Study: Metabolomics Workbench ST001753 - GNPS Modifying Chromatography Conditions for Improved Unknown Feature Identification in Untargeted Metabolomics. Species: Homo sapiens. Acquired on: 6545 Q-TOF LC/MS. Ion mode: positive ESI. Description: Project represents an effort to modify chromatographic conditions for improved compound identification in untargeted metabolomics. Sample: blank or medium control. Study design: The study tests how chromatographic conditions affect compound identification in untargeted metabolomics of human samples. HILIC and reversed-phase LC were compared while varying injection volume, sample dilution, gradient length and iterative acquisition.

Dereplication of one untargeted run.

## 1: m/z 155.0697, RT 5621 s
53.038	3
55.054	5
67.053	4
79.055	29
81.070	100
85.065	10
The ion is C8H11O3+.
Annotated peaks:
m/z 55.054 C4H7+
m/z 79.055 C6H7+ (loss of C2H4O3)
m/z 81.070 C6H9+ (loss of C2H2O3)
m/z 85.065 C5H9O+ (loss of C3H2O2)

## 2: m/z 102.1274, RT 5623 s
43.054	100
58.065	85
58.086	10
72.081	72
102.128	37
The ion is C6H16N+.
Annotated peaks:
m/z 43.054 C3H7+ (loss of C3H9N)
m/z 58.065 C3H8N+ (loss of C3H8)
m/z 72.081 C4H10N+ (loss of C2H6)
m/z 102.128 C6H16N+ precursor

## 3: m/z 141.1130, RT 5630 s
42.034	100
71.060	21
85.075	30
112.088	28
Best structure, with high confidence: Methenamine, C1N2CN3CN1CN(C2)C3 (C6H12N4, [M+H]+).
Annotated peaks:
m/z 42.034 C2H4N+ (loss of C4H9N3)
m/z 71.060 C3H7N2+ (loss of C3H6N2)
m/z 112.088 C5H10N3+ (loss of CH3N)
Candidates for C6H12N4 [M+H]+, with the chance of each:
Methenamine, C1N2CN3CN1CN(C2)C3 0.91
none of these 0.09

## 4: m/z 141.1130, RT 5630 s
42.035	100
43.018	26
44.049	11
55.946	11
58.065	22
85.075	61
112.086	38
Putatively Methenamine (C6H12N4, [M+H]+): N12CN3CN(C1)CN(C2)C3.
Annotated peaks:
m/z 42.035 C2H4N+ (loss of C4H9N3)
m/z 44.049 C2H6N+ (loss of C4H7N3)
m/z 58.065 C3H8N+ (loss of C3H5N3)
m/z 85.075 C4H9N2+ (loss of C2H4N2)

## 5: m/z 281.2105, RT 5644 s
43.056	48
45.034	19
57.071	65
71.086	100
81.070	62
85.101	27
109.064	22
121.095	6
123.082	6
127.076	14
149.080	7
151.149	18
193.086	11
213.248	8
The ion is C17H29O3+.
Annotated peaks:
m/z 45.034 C2H5O+
m/z 71.086 C5H11+
m/z 81.070 C6H9+
m/z 85.101 C6H13+
m/z 109.064 C7H9O+
m/z 127.076 C7H11O2+
m/z 151.149 C11H19+

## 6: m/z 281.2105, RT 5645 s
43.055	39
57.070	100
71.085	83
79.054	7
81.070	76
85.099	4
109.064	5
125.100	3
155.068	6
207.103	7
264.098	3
The ion is C17H29O3+.
Annotated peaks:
m/z 43.055 C3H7+
m/z 57.070 C4H9+
m/z 71.085 C5H11+
m/z 79.054 C6H7+
m/z 81.070 C6H9+
m/z 109.064 C7H9O+

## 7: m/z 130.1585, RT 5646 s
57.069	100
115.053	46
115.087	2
The ion is C8H20N+. Likely class: Organonitrogen compounds.
Annotated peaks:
m/z 57.069 C4H9+ (loss of C4H11N)

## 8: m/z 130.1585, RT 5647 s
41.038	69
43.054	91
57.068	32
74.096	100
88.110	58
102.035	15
The ion is C8H20N+.
Annotated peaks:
m/z 41.038 C3H5+ (loss of C5H15N)
m/z 43.054 C3H7+ (loss of C5H13N)
m/z 74.096 C4H12N+ (loss of C4H8)

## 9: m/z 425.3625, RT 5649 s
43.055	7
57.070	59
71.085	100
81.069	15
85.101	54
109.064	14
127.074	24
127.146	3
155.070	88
Putatively DINCH (C26H48O4, [M+H]+): CC(C)CCCCCCOC(=O)C1CCCCC1C(=O)OCCCCCCC(C)C Isomers are not excluded.
Annotated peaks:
m/z 57.070 C4H9+ (piece *CC(C)C)
m/z 71.085 C5H11+ (piece *CCC(C)C)
m/z 81.069 C6H9+
m/z 85.101 C6H13+ (piece *CCCC(C)C)
m/z 109.064 C7H9O+
m/z 127.074 C7H11O2+
m/z 155.070 C8H11O3+

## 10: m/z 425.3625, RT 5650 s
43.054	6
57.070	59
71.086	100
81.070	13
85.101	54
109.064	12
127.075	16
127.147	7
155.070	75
[M+H]+ of DINCH (C26H48O4); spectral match. C(CCCC(C)C)CCOC(=O)C1CCCCC1C(=O)OCCCCCCC(C)C.
Annotated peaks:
m/z 57.070 C4H9+ (piece *CC(C)C)
m/z 71.086 C5H11+ (piece *CCC(C)C)
m/z 81.070 C6H9+
m/z 85.101 C6H13+ (piece *CCCC(C)C)
m/z 109.064 C7H9O+
m/z 127.075 C7H11O2+
m/z 155.070 C8H11O3+

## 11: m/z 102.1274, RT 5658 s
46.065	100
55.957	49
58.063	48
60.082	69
The ion is C6H16N+.
Annotated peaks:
m/z 46.065 C2H8N+ (loss of C4H8)
m/z 60.082 C3H10N+ (loss of C3H6)

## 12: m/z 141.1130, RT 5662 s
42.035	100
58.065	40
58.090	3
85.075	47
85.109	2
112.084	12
Best structure, with high confidence: Methenamine, C1N2CN3CN1CN(C2)C3 (C6H12N4, [M+H]+). Likely class: Diazinanes.
Annotated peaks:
m/z 42.035 C2H4N+ (loss of C4H9N3)
m/z 58.065 C3H8N+ (loss of C3H5N3)
m/z 85.075 C4H9N2+ (loss of C2H4N2)
Candidates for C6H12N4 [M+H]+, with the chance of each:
Methenamine, C1N2CN3CN1CN(C2)C3 0.90
none of these 0.10

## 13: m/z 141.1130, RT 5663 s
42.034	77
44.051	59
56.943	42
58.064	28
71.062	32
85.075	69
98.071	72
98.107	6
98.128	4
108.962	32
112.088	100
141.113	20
Best ion formula, uncertain: C6H13N4+. Another ion of the same compound would help confirm this.
Annotated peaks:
m/z 42.034 C2H4N+ (loss of C4H9N3)
m/z 85.075 C4H9N2+ (loss of C2H4N2)
m/z 98.071 C4H8N3+ (loss of C2H5N)
m/z 112.088 C5H10N3+ (loss of CH3N)
m/z 141.113 C6H13N4+ precursor

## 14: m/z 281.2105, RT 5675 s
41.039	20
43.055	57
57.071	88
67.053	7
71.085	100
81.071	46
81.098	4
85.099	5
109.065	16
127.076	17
The ion is C17H29O3+.
Annotated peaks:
m/z 41.039 C3H5+
m/z 43.055 C3H7+
m/z 57.071 C4H9+
m/z 71.085 C5H11+
m/z 81.071 C6H9+
m/z 109.065 C7H9O+
m/z 127.076 C7H11O2+

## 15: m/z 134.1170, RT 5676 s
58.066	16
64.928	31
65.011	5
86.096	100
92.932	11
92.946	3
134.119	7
Likely formula C6H15NO2 ([M+H]+, ion C6H16NO2+).
Annotated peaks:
m/z 58.066 C3H8N+ (loss of C3H8O2)
m/z 86.096 C5H12N+ (loss of CH4O2)
m/z 134.119 C6H16NO2+ precursor

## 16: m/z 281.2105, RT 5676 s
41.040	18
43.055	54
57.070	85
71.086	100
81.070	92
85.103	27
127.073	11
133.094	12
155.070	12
The ion is C17H29O3+.
Annotated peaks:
m/z 41.040 C3H5+
m/z 43.055 C3H7+
m/z 57.070 C4H9+
m/z 71.086 C5H11+
m/z 81.070 C6H9+
m/z 155.070 C8H11O3+

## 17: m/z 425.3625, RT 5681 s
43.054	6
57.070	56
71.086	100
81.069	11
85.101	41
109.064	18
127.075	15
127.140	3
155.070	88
DINCH, C26H48O4, [M+H]+, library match (level 2). SMILES CC(C)CCCCCCOC(=O)C1CCCCC1C(=O)OCCCCCCC(C)C.
Annotated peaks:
m/z 57.070 C4H9+ (piece *CC(C)C)
m/z 71.086 C5H11+ (piece *CCC(C)C)
m/z 81.069 C6H9+
m/z 85.101 C6H13+ (piece *CCCC(C)C)
m/z 109.064 C7H9O+
m/z 127.075 C7H11O2+
m/z 155.070 C8H11O3+

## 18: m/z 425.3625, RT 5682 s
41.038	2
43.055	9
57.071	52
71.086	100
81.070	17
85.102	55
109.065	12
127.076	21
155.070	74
DINCH, C26H48O4, [M+H]+, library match (level 2). SMILES CC(C)CCCCCCOC(=O)C1CCCCC1C(=O)OCCCCCCC(C)C.
Annotated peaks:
m/z 57.071 C4H9+ (piece *CC(C)C)
m/z 71.086 C5H11+ (piece *CCC(C)C)
m/z 81.070 C6H9+
m/z 85.102 C6H13+ (piece *CCCC(C)C)
m/z 109.065 C7H9O+
m/z 127.076 C7H11O2+
m/z 155.070 C8H11O3+

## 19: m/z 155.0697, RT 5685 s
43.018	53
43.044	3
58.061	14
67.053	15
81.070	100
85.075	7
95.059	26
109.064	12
Likely formula C8H10O3 ([M+H]+, ion C8H11O3+).
Annotated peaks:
m/z 43.018 C2H3O+
m/z 81.070 C6H9+ (loss of C2H2O3)
m/z 109.064 C7H9O+ (loss of CH2O2)

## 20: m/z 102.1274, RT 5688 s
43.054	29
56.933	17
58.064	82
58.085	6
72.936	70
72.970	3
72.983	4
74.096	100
Likely formula C6H15N ([M+H]+, ion C6H16N+).
Annotated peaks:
m/z 43.054 C3H7+ (loss of C3H9N)
m/z 58.064 C3H8N+ (loss of C3H8)
m/z 74.096 C4H12N+ (loss of C2H4)
Candidates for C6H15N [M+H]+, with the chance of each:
Triethylamine, CCN(CC)CC 0.41
hexylamine, CCCCCCN 0.18
methanidyl(pentan-2-yl)azanium, [CH2-][NH2+]C(C)CCC 0.10
none of these 0.31

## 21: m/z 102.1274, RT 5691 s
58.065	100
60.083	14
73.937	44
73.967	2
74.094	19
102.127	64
Likely formula C6H15N ([M+H]+, ion C6H16N+). Likely class: Organonitrogen compounds.
Annotated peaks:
m/z 58.065 C3H8N+ (loss of C3H8)
m/z 102.127 C6H16N+ precursor
Candidates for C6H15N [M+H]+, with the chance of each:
Triethylamine, CCN(CC)CC 0.25
4-methylpentan-1-amine, CC(C)CCCN 0.14
methanidyl(3-methylbutyl)azanium, [CH2-][NH2+]CCC(C)C 0.11
hexylamine, CCCCCCN 0.08
none of these 0.42

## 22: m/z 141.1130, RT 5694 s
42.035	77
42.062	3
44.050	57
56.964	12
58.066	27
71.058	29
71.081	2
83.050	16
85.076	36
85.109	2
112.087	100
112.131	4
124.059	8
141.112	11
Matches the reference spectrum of Methenamine. Formula C6H12N4, ion [M+H]+, structure C1N2CN3CN1CN(C2)C3. No standard was run, so an isomer is possible.
Annotated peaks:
m/z 42.035 C2H4N+ (loss of C4H9N3)
m/z 44.050 C2H6N+ (loss of C4H7N3)
m/z 58.066 C3H8N+ (loss of C3H5N3)
m/z 85.076 C4H9N2+ (loss of C2H4N2)
m/z 112.087 C5H10N3+ (loss of CH3N)
m/z 141.112 C6H13N4+ precursor

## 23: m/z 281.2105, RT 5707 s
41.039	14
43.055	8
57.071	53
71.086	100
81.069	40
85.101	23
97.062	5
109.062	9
The ion is C17H29O3+.
Annotated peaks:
m/z 41.039 C3H5+
m/z 43.055 C3H7+
m/z 57.071 C4H9+
m/z 71.086 C5H11+
m/z 81.069 C6H9+
m/z 85.101 C6H13+

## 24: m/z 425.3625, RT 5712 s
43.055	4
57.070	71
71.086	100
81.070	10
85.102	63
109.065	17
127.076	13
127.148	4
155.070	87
[M+H]+ of DINCH (C26H48O4); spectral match. CC(C)CCCCCCOC(=O)C1CCCCC1C(=O)OCCCCCCC(C)C.
Annotated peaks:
m/z 57.070 C4H9+ (piece *CC(C)C)
m/z 71.086 C5H11+ (piece *CCC(C)C)
m/z 81.070 C6H9+
m/z 85.102 C6H13+ (piece *CCCC(C)C)
m/z 109.065 C7H9O+
m/z 127.076 C7H11O2+
m/z 127.148 C9H19+ (piece *CCCCCCC(C)C)
m/z 155.070 C8H11O3+

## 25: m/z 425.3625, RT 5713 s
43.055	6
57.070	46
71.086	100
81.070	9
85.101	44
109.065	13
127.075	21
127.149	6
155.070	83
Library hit: DINCH; C26H48O4; [M+H]+; C1CCCC(C(=O)OCCCCCCC(C)C)C1C(=O)OCCCCCCC(C)C.
Annotated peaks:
m/z 57.070 C4H9+ (piece *CC(C)C)
m/z 71.086 C5H11+ (piece *CCC(C)C)
m/z 81.070 C6H9+
m/z 85.101 C6H13+ (piece *CCCC(C)C)
m/z 109.065 C7H9O+
m/z 127.075 C7H11O2+
m/z 127.149 C9H19+ (piece *CCCCCCC(C)C)
m/z 155.070 C8H11O3+

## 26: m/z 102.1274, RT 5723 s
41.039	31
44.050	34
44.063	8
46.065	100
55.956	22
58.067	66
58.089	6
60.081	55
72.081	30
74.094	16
The ion is C6H16N+.
Annotated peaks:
m/z 41.039 C3H5+ (loss of C3H11N)
m/z 44.050 C2H6N+ (loss of C4H10)
m/z 46.065 C2H8N+ (loss of C4H8)
m/z 60.081 C3H10N+ (loss of C3H6)
m/z 72.081 C4H10N+ (loss of C2H6)

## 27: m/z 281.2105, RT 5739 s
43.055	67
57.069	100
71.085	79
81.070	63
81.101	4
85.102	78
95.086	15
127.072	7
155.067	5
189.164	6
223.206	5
The ion is C17H29O3+.
Annotated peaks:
m/z 43.055 C3H7+
m/z 57.069 C4H9+
m/z 71.085 C5H11+
m/z 81.070 C6H9+
m/z 85.102 C6H13+
m/z 95.086 C7H11+
m/z 189.164 C14H21+ (loss of C3H8O3)
m/z 223.206 C15H27O+ (loss of C2H2O2)

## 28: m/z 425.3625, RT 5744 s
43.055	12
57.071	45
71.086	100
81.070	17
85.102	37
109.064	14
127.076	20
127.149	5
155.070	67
Level 2: DINCH | C26H48O4 | [M+H]+ | CC(C)CCCCCCOC(=O)C1CCCCC1C(=O)OCCCCCCC(C)C Stereochemistry is not determined.
Annotated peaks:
m/z 57.071 C4H9+ (piece *CC(C)C)
m/z 71.086 C5H11+ (piece *CCC(C)C)
m/z 81.070 C6H9+
m/z 85.102 C6H13+ (piece *CCCC(C)C)
m/z 109.064 C7H9O+
m/z 127.076 C7H11O2+
m/z 127.149 C9H19+ (piece *CCCCCCC(C)C)
m/z 155.070 C8H11O3+

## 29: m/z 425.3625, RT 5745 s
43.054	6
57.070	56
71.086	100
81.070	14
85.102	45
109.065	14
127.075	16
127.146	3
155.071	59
C26H48O4, seen as [M+H]+. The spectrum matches DINCH, CC(C)CCCCCCOC(=O)C1CCCCC1C(=O)OCCCCCCC(C)C (MSI level 2).
Annotated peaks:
m/z 57.070 C4H9+ (piece *CC(C)C)
m/z 71.086 C5H11+ (piece *CCC(C)C)
m/z 81.070 C6H9+
m/z 85.102 C6H13+ (piece *CCCC(C)C)
m/z 109.065 C7H9O+
m/z 127.075 C7H11O2+
m/z 155.071 C8H11O3+

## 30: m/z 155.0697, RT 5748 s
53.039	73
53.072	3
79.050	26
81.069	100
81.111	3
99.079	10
Likely formula C8H10O3 ([M+H]+, ion C8H11O3+).
Annotated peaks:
m/z 53.039 C4H5+
m/z 81.069 C6H9+ (loss of C2H2O3)
Candidates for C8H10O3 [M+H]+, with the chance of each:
hexahydrophthalic anhydride, O=C1OC(=O)C2CCCCC12 0.27
Terrein, CCCC1CC(=O)C(=O)C1=O 0.07
none of these 0.66

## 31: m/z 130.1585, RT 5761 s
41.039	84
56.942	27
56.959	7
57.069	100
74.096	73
The ion is C8H20N+. Likely class: Organonitrogen compounds.
Annotated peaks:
m/z 41.039 C3H5+ (loss of C5H15N)
m/z 57.069 C4H9+ (loss of C4H11N)
m/z 74.096 C4H12N+ (loss of C4H8)

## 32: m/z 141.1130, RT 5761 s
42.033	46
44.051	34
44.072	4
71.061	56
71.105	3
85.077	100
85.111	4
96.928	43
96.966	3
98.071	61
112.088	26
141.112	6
Level 3: C6H12N4 | [M+H]+ | Methenamine or isomer | C1N2CN3CN1CN(C2)C3.
Annotated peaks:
m/z 42.033 C2H4N+ (loss of C4H9N3)
m/z 71.061 C3H7N2+ (loss of C3H6N2)
m/z 85.077 C4H9N2+ (loss of C2H4N2)
m/z 98.071 C4H8N3+ (loss of C2H5N)
m/z 112.088 C5H10N3+ (loss of CH3N)
m/z 141.112 C6H13N4+ precursor

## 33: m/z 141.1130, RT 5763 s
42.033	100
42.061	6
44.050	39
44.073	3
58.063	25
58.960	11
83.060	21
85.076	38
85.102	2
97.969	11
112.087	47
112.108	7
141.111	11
Methenamine, C6H12N4, [M+H]+, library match (level 2). SMILES C1N2CN3CN1CN(C2)C3 A positional isomer or stereoisomer could give the same spectrum.
Annotated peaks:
m/z 42.033 C2H4N+ (loss of C4H9N3)
m/z 44.050 C2H6N+ (loss of C4H7N3)
m/z 83.060 C4H7N2+ (loss of C2H6N2)
m/z 85.076 C4H9N2+ (loss of C2H4N2)
m/z 112.087 C5H10N3+ (loss of CH3N)
